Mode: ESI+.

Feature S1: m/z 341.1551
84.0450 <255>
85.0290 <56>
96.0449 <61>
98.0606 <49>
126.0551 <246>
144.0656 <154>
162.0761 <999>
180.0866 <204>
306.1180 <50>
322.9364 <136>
C12H25N2O9+; most likely C12H24N2O9 as [M+H]+. No structure assigned. (p = 0.99). tR 0.5 min.
Peak assignments: 180.0866: C6H14NO5+ | 162.0761: C6H12NO4+ | 144.0656: C6H10NO3+ | 126.0551: C6H8NO2+ | 98.0606: C5H8NO+ | 96.0449: C5H6NO+ | 85.0290: C4H5O2+ | 84.0450: C4H6NO+

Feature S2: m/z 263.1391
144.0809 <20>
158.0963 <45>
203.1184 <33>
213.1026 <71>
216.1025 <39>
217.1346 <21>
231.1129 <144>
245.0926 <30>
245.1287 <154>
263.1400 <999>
C14H19N2O3+; most likely C14H18N2O3 as [M+H]+. No structure assigned. (p = 0.87). tR 0.7 min.
Peak assignments: 263.1400: C14H19N2O3+ precursor | 245.1287: C14H17N2O2+ | 231.1129: C13H15N2O2+ | 217.1346: C13H17N2O+ | 216.1025: C13H14NO2+ | 213.1026: C13H13N2O+ | 203.1184: C12H15N2O+ | 158.0963: C11H12N+ | 144.0809: C10H10N+

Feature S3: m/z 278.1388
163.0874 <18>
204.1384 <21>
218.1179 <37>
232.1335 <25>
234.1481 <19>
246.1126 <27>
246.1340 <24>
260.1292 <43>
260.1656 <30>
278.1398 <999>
The ion is C15H20NO4+. (p = 1.00). tR 0.7 min.
Peak assignments: 278.1398: C15H20NO4+ precursor | 260.1292: C15H18NO3+ | 246.1126: C14H16NO3+ | 232.1335: C14H18NO2+ | 218.1179: C13H16NO2+ | 204.1384: C13H18NO+

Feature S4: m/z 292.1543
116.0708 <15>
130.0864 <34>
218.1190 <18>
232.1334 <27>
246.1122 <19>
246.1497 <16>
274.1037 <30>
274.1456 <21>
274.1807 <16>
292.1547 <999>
The ion is C16H22NO4+. (p = 0.99). tR 0.7 min.
Peak assignments: 292.1547: C16H22NO4+ precursor | 246.1497: C15H20NO2+ | 246.1122: C14H16NO3+ | 232.1334: C14H18NO2+ | 218.1190: C13H16NO2+ | 130.0864: C6H12NO2+ | 116.0708: C5H10NO2+

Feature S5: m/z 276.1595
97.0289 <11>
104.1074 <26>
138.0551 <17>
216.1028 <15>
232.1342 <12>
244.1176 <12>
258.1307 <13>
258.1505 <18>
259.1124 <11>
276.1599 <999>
The ion is C16H22NO3+. (p = 0.96). tR 0.7 min.
Peak assignments: 276.1599: C16H22NO3+ precursor | 258.1505: C16H20NO2+ | 232.1342: C14H18NO2+ | 216.1028: C13H14NO2+ | 138.0551: C7H8NO2+ | 104.1074: C5H14NO+ | 97.0289: C5H5O2+

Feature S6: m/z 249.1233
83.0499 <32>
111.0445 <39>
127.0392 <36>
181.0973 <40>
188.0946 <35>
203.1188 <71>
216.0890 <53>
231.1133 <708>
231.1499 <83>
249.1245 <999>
The ion is C13H17N2O3+. (p = 1.00). tR 0.7 min.
Peak assignments: 249.1245: C13H17N2O3+ precursor | 231.1133: C13H15N2O2+ | 203.1188: C12H15N2O+ | 181.0973: C9H13N2O2+ | 127.0392: C6H7O3+ | 111.0445: C6H7O2+ | 83.0499: C5H7O+

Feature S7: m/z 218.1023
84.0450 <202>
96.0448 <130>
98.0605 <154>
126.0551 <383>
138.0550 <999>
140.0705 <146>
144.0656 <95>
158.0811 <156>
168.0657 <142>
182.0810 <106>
The ion is C9H16NO5+. (p = 1.00). tR 0.7 min.
Peak assignments: 182.0810: C9H12NO3+ | 168.0657: C8H10NO3+ | 158.0811: C7H12NO3+ | 144.0656: C6H10NO3+ | 140.0705: C7H10NO2+ | 138.0550: C7H8NO2+ | 126.0551: C6H8NO2+ | 98.0605: C5H8NO+ | 96.0448: C5H6NO+ | 84.0450: C4H6NO+

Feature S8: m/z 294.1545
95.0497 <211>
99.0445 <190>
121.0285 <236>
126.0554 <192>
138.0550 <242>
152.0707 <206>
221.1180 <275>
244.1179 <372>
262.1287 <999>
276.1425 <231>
C12H24NO7+; most likely C12H23NO7 as [M+H]+. No structure assigned. (p = 0.71). tR 0.8 min.
Peak assignments: 262.1287: C11H20NO6+ | 244.1179: C11H18NO5+ | 152.0707: C8H10NO2+ | 138.0550: C7H8NO2+ | 126.0554: C6H8NO2+ | 121.0285: C7H5O2+ | 99.0445: C5H7O2+ | 95.0497: C6H7O+

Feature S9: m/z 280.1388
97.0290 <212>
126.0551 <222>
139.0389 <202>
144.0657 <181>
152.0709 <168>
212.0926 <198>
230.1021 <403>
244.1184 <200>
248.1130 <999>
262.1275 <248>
C11H22NO7+; most likely C11H21NO7 as [M+H]+. No structure assigned. Likely class: Organooxygen compounds. (p = 0.93). tR 0.8 min.
Peak assignments: 248.1130: C10H18NO6+ | 244.1184: C11H18NO5+ | 230.1021: C10H16NO5+ | 212.0926: C10H14NO4+ | 152.0709: C8H10NO2+ | 144.0657: C6H10NO3+ | 139.0389: C7H7O3+ | 126.0551: C6H8NO2+ | 97.0290: C5H5O2+

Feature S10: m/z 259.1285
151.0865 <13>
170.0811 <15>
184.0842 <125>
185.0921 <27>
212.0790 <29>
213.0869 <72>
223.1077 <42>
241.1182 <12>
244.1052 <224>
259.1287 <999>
C11H19N2O5+; most likely C11H18N2O5 as [M+H]+. No structure assigned. (p = 1.00). tR 0.8 min.
Peak assignments: 259.1287: C11H19N2O5+ precursor | 244.1052: C10H16N2O5+• | 241.1182: C11H17N2O4+ | 223.1077: C11H15N2O3+ | 213.0869: C9H13N2O4+ | 212.0790: C9H12N2O4+• | 185.0921: C8H13N2O3+ | 184.0842: C8H12N2O3+• | 170.0811: C8H12NO3+ | 151.0865: C8H11N2O+
Chance of each structure for C11H18N2O5 [M+H]+: aplysiapalythine C, CN=C1CC(O)(CO)CC(NCC(=O)O)=C1OC (29%) | COC1=C(NC=C(O)CO)CC(O)(CO)CC1=N (in silico) (6%) | not listed (65%)

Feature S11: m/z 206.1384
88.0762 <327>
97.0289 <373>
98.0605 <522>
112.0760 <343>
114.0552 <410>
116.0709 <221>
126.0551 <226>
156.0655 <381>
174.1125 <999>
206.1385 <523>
The ion is C9H20NO4+. (p = 0.94). tR 0.9 min.
Peak assignments: 206.1385: C9H20NO4+ precursor | 174.1125: C8H16NO3+ | 126.0551: C6H8NO2+ | 116.0709: C5H10NO2+ | 112.0760: C6H10NO+ | 98.0605: C5H8NO+ | 97.0289: C5H5O2+ | 88.0762: C4H10NO+

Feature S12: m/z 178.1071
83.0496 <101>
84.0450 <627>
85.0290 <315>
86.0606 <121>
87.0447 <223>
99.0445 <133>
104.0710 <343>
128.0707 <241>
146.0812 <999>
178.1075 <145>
C7H16NO4+; most likely C7H15NO4 as [M+H]+. No structure assigned. (p = 0.94). tR 0.9 min.
Peak assignments: 178.1075: C7H16NO4+ precursor | 146.0812: C6H12NO3+ | 128.0707: C6H10NO2+ | 104.0710: C4H10NO2+ | 99.0445: C5H7O2+ | 87.0447: C4H7O2+ | 86.0606: C4H8NO+ | 85.0290: C4H5O2+ | 84.0450: C4H6NO+ | 83.0496: C5H7O+

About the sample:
Source given for the study: environmental samples
MS platform: Q Exactive
Preparation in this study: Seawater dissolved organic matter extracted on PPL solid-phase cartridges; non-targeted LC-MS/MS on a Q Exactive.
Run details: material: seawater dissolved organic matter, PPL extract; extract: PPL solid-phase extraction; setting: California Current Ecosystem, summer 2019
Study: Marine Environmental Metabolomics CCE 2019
